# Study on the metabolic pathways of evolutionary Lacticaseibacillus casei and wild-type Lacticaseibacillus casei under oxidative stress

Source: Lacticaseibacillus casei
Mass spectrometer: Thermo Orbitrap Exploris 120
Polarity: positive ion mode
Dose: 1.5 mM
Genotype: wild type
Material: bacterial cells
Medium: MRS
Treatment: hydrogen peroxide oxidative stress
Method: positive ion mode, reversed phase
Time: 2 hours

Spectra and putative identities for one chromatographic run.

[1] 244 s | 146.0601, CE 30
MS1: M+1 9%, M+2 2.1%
{"mz": 118.0651, "i": 94}(C8H8N+) {"mz": 123.9642, "i": 4} {"mz": 146.0600, "i": 100}(precursor)
Call: Composition C9H8NO+; not identified further.

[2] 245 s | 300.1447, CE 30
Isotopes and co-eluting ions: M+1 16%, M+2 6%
{"mz": 106.0651, "i": 1}(C7H8N+) {"mz": 130.0651, "i": 2}(C9H8N+) {"mz": 136.0757, "i": 1}(C8H10NO+) {"mz": 182.0809, "i": 1}(C9H12NO3+) {"mz": 282.1340, "i": 1}(C14H20NO5+) {"mz": 300.1444, "i": 100}(precursor)
Call: Best formula C14H21NO6 as [M+H]+; not identified further.

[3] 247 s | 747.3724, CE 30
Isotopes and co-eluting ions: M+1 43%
{"mz": 86.0964, "i": 25}(C5H12N+) {"mz": 89.0594, "i": 6} {"mz": 116.0706, "i": 10}(C5H10NO2+) {"mz": 233.1284, "i": 100}(C13H17N2O2+) {"mz": 261.1231, "i": 38}(C14H17N2O3+) {"mz": 279.1331, "i": 8}(C14H19N2O4+) {"mz": 372.1915, "i": 7}(C20H26N3O4+) {"mz": 376.1860, "i": 6}(C19H26N3O5+)
Call: Composition C39H51N6O9+; not identified further.

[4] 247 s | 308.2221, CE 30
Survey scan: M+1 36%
{"mz": 80.9445, "i": 1} {"mz": 226.9291, "i": 2} {"mz": 226.9543, "i": 1} {"mz": 290.2117, "i": 12}(C18H28NO2+) {"mz": 308.2221, "i": 100}(precursor)
Call: Composition C18H30NO3+; not identified further.
Ranked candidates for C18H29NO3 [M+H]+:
O=C(O)CC1(CN2CC3(CCCCC3)CC2=O)CCCCC1: 0.20
none of these: 0.80

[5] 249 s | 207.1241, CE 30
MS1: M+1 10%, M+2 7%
{"mz": 57.0698, "i": 3} {"mz": 83.0603, "i": 8}(C4H7N2+) {"mz": 89.0598, "i": 12} {"mz": 115.9642, "i": 9} {"mz": 124.0870, "i": 14}(C6H10N3+) {"mz": 148.0867, "i": 18}(C8H10N3+) {"mz": 165.1134, "i": 100}(C8H13N4+) {"mz": 166.0975, "i": 23}(C8H12N3O+) {"mz": 207.1241, "i": 27}(precursor)
Call: Composition C10H15N4O+; not identified further.

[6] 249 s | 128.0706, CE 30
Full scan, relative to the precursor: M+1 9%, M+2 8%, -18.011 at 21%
{"mz": 43.0179, "i": 2} {"mz": 44.0494, "i": 2} {"mz": 55.0544, "i": 2} {"mz": 69.0699, "i": 3}(C5H9+) {"mz": 82.0652, "i": 60}(C5H8N+) {"mz": 84.0443, "i": 6}(C4H6NO+) {"mz": 86.0601, "i": 5}(C4H8NO+) {"mz": 86.0964, "i": 2} {"mz": 100.0758, "i": 10}(C5H10NO+) {"mz": 110.0601, "i": 8}(C6H8NO+) {"mz": 114.9719, "i": 3} {"mz": 128.0708, "i": 100}(precursor)
Call: Composition C6H10NO2+; not identified further.

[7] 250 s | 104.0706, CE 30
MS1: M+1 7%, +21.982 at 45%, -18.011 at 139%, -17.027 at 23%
{"mz": 44.0495, "i": 17}(C2H6N+) {"mz": 58.0652, "i": 78}(C3H8N+) {"mz": 60.0815, "i": 5}(C3H10N+) {"mz": 61.0396, "i": 6} {"mz": 63.0039, "i": 6} {"mz": 69.0337, "i": 9}(C4H5O+) {"mz": 72.0090, "i": 16} {"mz": 76.0393, "i": 5}(C2H6NO2+) {"mz": 81.0144, "i": 12} {"mz": 86.0601, "i": 45}(C4H8NO+) {"mz": 87.0441, "i": 85}(C4H7O2+) {"mz": 104.0705, "i": 100}(precursor)
Call: Ion C4H10NO2+, likely [M+H]+ of C4H9NO2; structure open.
Ranked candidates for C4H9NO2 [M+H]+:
gamma-Aminobutyric acid, NCCCC(=O)O: 0.19
none of these: 0.81

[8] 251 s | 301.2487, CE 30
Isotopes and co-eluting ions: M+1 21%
{"mz": 71.0854, "i": 4}(C5H11+) {"mz": 84.0808, "i": 86}(C5H10N+) {"mz": 85.1011, "i": 3}(C6H13+) {"mz": 95.0857, "i": 3}(C7H11+) {"mz": 101.1072, "i": 4}(C5H13N2+) {"mz": 129.1023, "i": 100}(C6H13N2O+) {"mz": 130.0863, "i": 49}(C6H12NO2+) {"mz": 147.1129, "i": 60}(C6H15N2O2+) {"mz": 155.1431, "i": 4}(C10H19O+) {"mz": 238.2168, "i": 8}(C15H28NO+) {"mz": 265.2268, "i": 4}(C16H29N2O+) {"mz": 284.2207, "i": 3} {"mz": 301.2493, "i": 40}(precursor)
Call: C16H32N2O3, seen as [M+H]+. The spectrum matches Lys-C10:0, CCCCCCCCCC(=O)NC(CCCCN)C(=O)O (MSI level 2). The isomer C10:0 N-Acyl Lysine (CCCCCCCCCC(=O)NCCCCC(N)C(=O)O) fits about as well.
